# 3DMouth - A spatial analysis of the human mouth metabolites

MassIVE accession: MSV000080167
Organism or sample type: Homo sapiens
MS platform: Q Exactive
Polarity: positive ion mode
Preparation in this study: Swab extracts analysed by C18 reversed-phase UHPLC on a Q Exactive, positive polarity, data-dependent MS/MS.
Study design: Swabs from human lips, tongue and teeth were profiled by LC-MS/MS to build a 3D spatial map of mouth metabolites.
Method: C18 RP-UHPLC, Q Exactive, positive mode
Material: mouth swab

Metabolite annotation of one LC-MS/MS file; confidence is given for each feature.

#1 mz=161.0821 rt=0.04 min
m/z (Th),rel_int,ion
79.030,130,C4H3N2+ (loss of C4H6N2)
80.050,30,
81.045,31,
92.050,115,C6H6N+ (loss of C2H3N3)
93.045,599,C5H5N2+ (loss of C3H4N2)
94.040,32,
94.048,29,
94.054,32,
95.061,187,C5H7N2+ (loss of C3H2N2)
96.045,257,
107.061,66,C6H7N2+ (loss of C2H2N2)
108.056,83,C5H6N3+ (loss of C3H3N)
110.060,30,
111.056,90,
119.061,210,C7H7N2+ (loss of CH2N2)
120.056,902,C6H6N3+ (loss of C2H3N)
121.064,267,
134.071,202,C7H8N3+ (loss of HCN)
136.051,41,
144.056,31,
161.082,999,C8H9N4+ precursor
Interpretation: Ion formula C8H9N4+; adduct and structure open.

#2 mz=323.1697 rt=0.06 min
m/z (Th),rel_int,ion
83.050,35,
101.061,48,C5H9O2+
111.044,212,C6H7O2+
129.055,86,C6H9O3+ (loss of C8H18O5)
155.070,437,
173.081,524,C8H13O4+ (loss of C6H14O4)
174.087,61,
199.096,70,
217.107,999,C10H17O5+ (loss of C4H10O3)
218.114,151,
261.134,78,C12H21O6+ (loss of C2H6O2)
Interpretation: Ion formula C14H27O8+; adduct and structure open. Class: Fatty Acyls.

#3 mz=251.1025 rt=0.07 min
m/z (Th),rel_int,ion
86.033,17,
87.045,170,C4H7O2+ (loss of C8H8N2O2)
89.060,218,C4H9O2+ (loss of C8H6N2O2)
103.076,437,C5H11O2+ (loss of C7H4N2O2)
106.066,20,
119.088,21,
121.078,119,C7H9N2+ (loss of C5H6O4)
123.118,24,C9H15+ (loss of C3N2O4)
124.077,33,C7H10NO+ (loss of C5H5NO3)
133.087,82,
147.057,82,C8H7N2O+ (loss of C4H8O3)
147.103,34,
149.073,148,
163.125,84,
175.050,391,C9H7N2O2+ (loss of C3H8O2)
176.056,44,
187.089,27,C11H11N2O+ (loss of CH2O2 + H2O)
189.105,96,
193.061,552,C9H9N2O3+ (loss of C3H6O)
194.067,43,
207.116,105,
228.105,22,
233.095,24,C12H13N2O3+ (loss of H2O)
251.103,999,C12H15N2O4+ precursor
Interpretation: Formula C12H14N2O4 ([M+H]+), rings plus double bonds: 7. No structure assigned.

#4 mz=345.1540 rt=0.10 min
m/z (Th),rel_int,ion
78.050,46,
83.050,59,C5H7O+
111.045,152,C6H7O2+
129.056,70,C6H9O3+
129.092,79,C7H13O2+
155.070,999,
156.075,67,
173.081,604,C8H13O4+ (loss of C8H12O4)
190.019,49,
217.110,227,
345.154,391,C16H25O8+ precursor
Interpretation: Ion formula C16H25O8+; adduct and structure open.

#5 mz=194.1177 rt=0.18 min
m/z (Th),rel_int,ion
89.060,124,
93.071,19,
107.051,36,C7H7O+ (loss of C4H9NO)
109.960,24,
113.965,20,
126.973,27,
131.953,26,
133.088,23,
135.044,548,C8H7O2+ (loss of C3H9N)
136.047,55,
141.970,43,
142.980,51,
144.984,29,
149.962,59,
167.974,23,
170.917,25,
170.973,73,
172.978,51,
183.914,20,
188.925,86,
194.118,999,C11H16NO2+ precursor
Interpretation: Ion formula C11H16NO2+; adduct and structure open.

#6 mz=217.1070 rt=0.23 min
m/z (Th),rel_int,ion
83.050,151,C5H7O+ (loss of C5H10O4)
83.086,35,
87.045,44,C4H7O2+ (loss of C6H10O3)
89.060,81,C4H9O2+ (loss of C6H8O3)
101.060,112,C5H9O2+ (loss of C5H8O3)
111.044,501,C6H7O2+ (loss of C4H10O3)
112.048,40,
127.076,51,C7H11O2+ (loss of C3H6O3)
129.055,217,C6H9O3+ (loss of C4H8O2)
155.070,999,
156.074,101,
173.081,738,C8H13O4+ (loss of C2H4O)
174.084,84,
194.944,260,
199.096,87,C10H15O4+ (loss of H2O)
217.107,729,C10H17O5+ precursor
Interpretation: Ion formula C10H17O5+; adduct and structure open.

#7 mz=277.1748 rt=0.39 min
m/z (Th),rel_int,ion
87.045,19,
100.076,447,C5H10NO+ (loss of C7H15NO4)
101.081,26,
102.092,102,C5H12NO+ (loss of C7H13NO4)
112.076,127,C6H10NO+ (loss of C6H15NO4)
114.092,204,C6H12NO+ (loss of C6H13NO4)
115.096,31,
128.072,27,C6H10NO2+ (loss of C6H15NO3)
130.086,389,C6H12NO2+ (loss of C6H13NO3)
131.091,31,
146.081,38,C6H12NO3+ (loss of C6H13NO2)
146.118,149,C7H16NO2+ (loss of C5H9NO3)
149.023,60,C8H5O3+ (loss of C4H20N2O2)
155.071,17,
158.118,69,C8H16NO2+ (loss of C4H9NO3)
159.091,19,
159.123,27,
167.124,18,
173.082,19,
174.112,574,C8H16NO3+ (loss of C4H9NO2)
175.116,64,
277.176,999,C12H25N2O5+ precursor
Interpretation: C12H25N2O5+; most likely C12H24N2O5 as [M+H]+. No structure assigned. Class: Oxazinanes.
Possible structures for C12H24N2O5 [M+H]+ (probability): [O-][N+]1(CCOCC[N+]2([O-])CCOCC2)CCOCC1 (in silico) (0.15) | 4-[2-(2-morpholin-4-yloxyethoxy)ethoxy]morpholine, C(CON1CCOCC1)OCCON1CCOCC1 (0.04) | none of these (0.81)

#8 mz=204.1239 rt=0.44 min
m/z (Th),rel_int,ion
85.029,999,C4H5O2+ (loss of C5H13NO2)
86.033,47,
88.076,64,C4H10NO+ (loss of C5H8O3)
90.949,45,
91.055,57,C7H7+ (loss of C2H11NO4)
100.076,96,C5H10NO+ (loss of C4H8O3)
102.038,138,
102.055,80,C4H8NO2+ (loss of C5H10O2)
102.092,68,C5H12NO+ (loss of C4H6O3)
106.067,42,C7H8N+ (loss of C2H10O4)
113.107,66,
114.092,536,C6H12NO+ (loss of C3H6O3)
115.095,75,
116.071,61,C5H10NO2+ (loss of C4H8O2)
116.107,368,C6H14NO+ (loss of C3H4O3)
121.078,37,
130.088,38,
144.104,51,
145.049,154,C6H9O4+ (loss of C3H9N)
149.071,175,
158.117,128,C8H16NO2+ (loss of CH2O2)
159.094,38,
160.133,101,C8H18NO2+ (loss of CO2)
187.089,43,
188.085,41,
188.128,137,
192.964,92,
204.126,535,C9H18NO4+ precursor
Interpretation: Ion formula C9H18NO4+; adduct and structure open.

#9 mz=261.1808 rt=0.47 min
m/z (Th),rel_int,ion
100.076,42,C5H10NO+ (loss of C7H15NO3)
112.076,63,C6H10NO+ (loss of C6H15NO3)
114.092,999,C6H12NO+ (loss of C6H13NO3)
115.095,73,
158.117,429,C8H16NO2+ (loss of C4H9NO2)
159.121,44,
261.181,772,C12H25N2O4+ precursor
Interpretation: C12H25N2O4+; most likely C12H24N2O4 as [M+H]+. No structure assigned.
Possible structures for C12H24N2O4 [M+H]+ (probability): [O-][N+]1(CCOCCN2CCOCC2)CCOCC1 (in silico) (0.12) | none of these (0.88)

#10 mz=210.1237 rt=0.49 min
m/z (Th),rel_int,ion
114.092,68,C6H12NO+ (loss of C4H4N2O)
149.071,172,C8H9N2O+ (loss of C2H7NO)
160.063,66,
166.110,44,
173.082,32,
175.086,675,C10H11N2O+ (loss of H2O + NH3)
176.090,82,
192.076,98,
193.097,999,C10H13N2O2+ (loss of NH3)
194.100,139,
210.124,247,C10H16N3O2+ precursor
Interpretation: C10H16N3O2+; most likely C10H15N3O2 as [M+H]+. No structure assigned. Class: Benzene and substituted derivatives.

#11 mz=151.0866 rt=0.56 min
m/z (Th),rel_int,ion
79.055,27,C6H7+ (loss of C2H4N2O)
100.076,381,
106.065,609,C7H8N+ (loss of CH3NO)
107.049,25,C7H7O+ (loss of CH4N2)
107.068,53,
108.068,160,
114.092,33,
123.092,319,C7H11N2+ (loss of CO)
124.076,431,C7H10NO+ (loss of HCN)
125.079,39,
128.987,31,
131.094,50,
133.076,173,C8H9N2+ (loss of H2O)
134.060,83,C8H8NO+ (loss of NH3)
136.063,30,
144.102,25,
151.087,999,C8H11N2O+ precursor
Interpretation: C8H11N2O+; most likely C8H10N2O as [M+H]+. No structure assigned.

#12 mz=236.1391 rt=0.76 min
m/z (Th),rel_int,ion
88.041,57,C3H6NO2+ (loss of C9H12N2)
88.076,999,C4H10NO+ (loss of C8H8N2O)
89.080,44,
90.056,39,
111.046,31,
114.092,64,C6H12NO+ (loss of C6H6N2O)
149.071,365,C8H9N2O+ (loss of C4H9NO)
150.076,39,
155.070,146,
158.120,51,
163.028,44,
169.933,48,
177.068,31,
183.915,32,
193.097,43,C10H13N2O2+ (loss of C2H5N)
201.923,57,
203.942,49,
213.922,215,
214.086,41,
218.095,33,
231.933,45,
236.140,83,C12H18N3O2+ precursor
Interpretation: C12H18N3O2+; most likely C12H17N3O2 as [M+H]+. No structure assigned.
Possible structures for C12H17N3O2 [M+H]+ (probability): N-(3-amino-4-methylphenyl)morpholine-4-carboxamide, Cc1ccc(NC(=O)N2CCOCC2)cc1N (0.23) | N-(5-amino-2-methylphenyl)morpholine-4-carboxamide, Cc1ccc(N)cc1NC(=O)N1CCOCC1 (0.05) | none of these (0.72)

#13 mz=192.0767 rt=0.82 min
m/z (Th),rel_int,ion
106.065,103,C7H8N+ (loss of C2H2N2O2)
107.074,30,
121.076,131,C7H9N2+ (loss of C2HNO2)
123.092,58,
124.076,78,C7H10NO+ (loss of C2N2O)
132.044,35,
134.047,127,
135.044,68,C8H7O2+ (loss of CH3N3)
147.055,220,C8H7N2O+ (loss of CH3NO)
147.091,42,
149.071,999,C8H9N2O+ (loss of HNCO)
150.074,82,
170.973,39,
175.050,367,C9H7N2O2+ (loss of NH3)
175.086,90,
176.054,49,
188.924,43,
192.077,451,C9H10N3O2+ precursor
Interpretation: Ion formula C9H10N3O2+; adduct and structure open.

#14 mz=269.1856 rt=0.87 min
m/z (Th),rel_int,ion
94.066,143,C6H8N+ (loss of C8H17NO3)
106.065,40,C7H8N+ (loss of C7H17NO3)
108.068,37,
110.097,54,C7H12N+ (loss of C7H13NO3)
114.092,173,C6H12NO+ (loss of C8H13NO2)
123.092,963,C7H11N2+ (loss of C7H14O3)
138.091,216,C8H12NO+ (loss of C6H13NO2)
149.071,55,
156.175,609,C10H22N+ (loss of C4H3NO3)
269.186,999,C14H25N2O3+ precursor
Interpretation: Ion formula C14H25N2O3+; adduct and structure open.

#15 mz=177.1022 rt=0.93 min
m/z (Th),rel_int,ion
88.969,36,
91.055,72,C7H7+ (loss of C3H6N2O)
106.066,59,C7H8N+ (loss of C3H5NO)
114.093,44,
119.049,355,C8H7O+ (loss of C2H6N2)
123.092,258,C7H11N2+ (loss of C3H2O)
124.077,113,C7H10NO+ (loss of C3H3N)
125.963,32,
128.951,144,
130.983,30,
132.102,44,
133.076,100,C8H9N2+ (loss of C2H4O)
135.057,33,C7H7N2O+ (loss of C3H6)
135.092,144,C8H11N2+ (loss of C2H2O)
135.945,64,
146.961,129,
149.071,99,C8H9N2O+ (loss of C2H4)
149.089,51,
149.109,95,
153.958,63,
154.000,31,
155.975,48,
159.092,131,C10H11N2+ (loss of H2O)
161.073,34,
162.081,30,
172.952,110,
175.087,37,
177.102,999,C10H13N2O+ precursor
Interpretation: C10H13N2O+; most likely C10H12N2O as [M+H]+. No structure assigned.
Possible structures for C10H12N2O [M+H]+ (probability): N-(3-amino-4-methylphenyl)prop-2-enamide, C=CC(=O)Nc1ccc(C)c(N)c1 (0.17) | none of these (0.83)

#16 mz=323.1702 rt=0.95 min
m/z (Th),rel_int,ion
83.050,40,C5H7O+
85.030,109,C4H5O2+
97.030,37,
101.061,56,C5H9O2+
111.044,263,C6H7O2+
112.052,110,
114.092,590,
127.040,77,C6H7O3+ (loss of C8H20O5)
129.056,127,C6H9O3+ (loss of C8H18O5)
145.051,30,
155.070,476,
173.081,580,C8H13O4+ (loss of C6H14O4)
174.086,31,
199.099,73,
207.056,33,
217.107,999,C10H17O5+ (loss of C4H10O3)
218.113,100,
233.072,72,
245.190,123,
261.137,37,
277.096,267,
Interpretation: Ion formula C14H27O8+; adduct and structure open. Class: Fatty Acyls.

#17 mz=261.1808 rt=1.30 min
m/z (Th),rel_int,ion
100.076,40,
112.076,56,C6H10NO+ (loss of C6H15NO3)
114.092,999,C6H12NO+ (loss of C6H13NO3)
115.095,66,
155.070,74,
158.118,410,C8H16NO2+ (loss of C4H9NO2)
159.121,44,
261.181,789,C12H25N2O4+ precursor
Interpretation: C12H25N2O4+; most likely C12H24N2O4 as [M+H]+. No structure assigned.
Possible structures for C12H24N2O4 [M+H]+ (probability): [O-][N+]1(CCOCCN2CCOCC2)CCOCC1 (in silico) (0.12) | none of these (0.88)

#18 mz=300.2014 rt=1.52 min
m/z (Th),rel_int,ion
89.060,999,C4H9O2+ from *CCOCCO
90.065,53,
107.072,46,C4H11O3+ from *OCCOCCO
114.092,69,
123.092,74,
130.050,49,
133.086,572,C6H13O3+ from *CCOCCOCCO
134.090,47,
175.089,30,
177.112,179,
193.100,79,
194.101,56,
239.153,33,
283.175,409,C12H27O7+ (loss of NH3)
284.178,69,
Interpretation: Hexaethylene glycol, OCCOCCOCCOCCOCCOCCO; C12H26O7, [M+NH4]+. No standard was run. Class: Organooxygen compounds.
Possible structures for C12H26O7 [M+NH4]+ (probability): Hexaethylene glycol, OCCOCCOCCOCCOCCOCCO (0.92) | none of these (0.08)

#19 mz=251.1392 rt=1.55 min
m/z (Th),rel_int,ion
83.050,85,C5H7O+ (loss of C8H12N2O2)
87.045,112,C4H7O2+ (loss of C9H12N2O)
89.061,122,
101.061,45,C5H9O2+ (loss of C8H10N2O)
103.076,180,C5H11O2+ (loss of C8H8N2O)
104.109,158,C5H14NO+ (loss of C8H5NO2)
111.046,116,C6H7O2+ (loss of C7H12N2O)
114.093,425,C6H12NO+ (loss of C7H7NO2)
121.077,77,C7H9N2+ (loss of C6H10O3)
123.092,897,C7H11N2+ (loss of C6H8O3)
124.097,91,
149.071,651,C8H9N2O+ (loss of C5H10O2)
155.071,48,
158.118,246,C8H16NO2+ (loss of C5H3NO)
175.053,150,
179.084,117,
187.124,71,C12H15N2+ (loss of CH2O2 + H2O)
189.141,119,
193.061,180,C9H9N2O3+ (loss of C4H10)
205.134,566,C12H17N2O+ (loss of CH2O2)
206.139,49,
215.118,999,C13H15N2O+ (loss of 2 H2O)
216.121,229,
218.932,50,
228.917,148,
233.129,541,C13H17N2O2+ (loss of H2O)
234.135,58,
246.928,57,
Interpretation: C13H19N2O3+; most likely C13H18N2O3 as [M+H]+. No structure assigned.

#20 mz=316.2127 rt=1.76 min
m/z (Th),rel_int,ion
81.070,57,C6H9+
84.081,45,C5H10N+
102.092,999,C5H12NO+
103.095,61,
114.092,35,
115.039,41,C5H7O3+
123.092,140,
123.117,223,C9H15+ (loss of C7H15NO5)
124.095,50,
128.107,39,
167.118,44,
193.097,40,
316.212,481,C16H30NO5+ precursor
Interpretation: C16H30NO5+; most likely C16H29NO5 as [M+H]+. No structure assigned. Class: Fatty Acyls.
Possible structures for C16H29NO5 [M+H]+ (probability): COC(=O)CCC(=O)OCCN1C(C)(C)CC(O)CC1(C)C (0.11) | CC1(C)CC(OC(=O)CCCC(=O)O)CC(C)(C)N1CCO (in silico) (0.03) | COC(=O)CCC(=O)OC1CC(C)(C)N(CCO)C(C)(C)C1 (in silico) (0.03) | none of these (0.83)
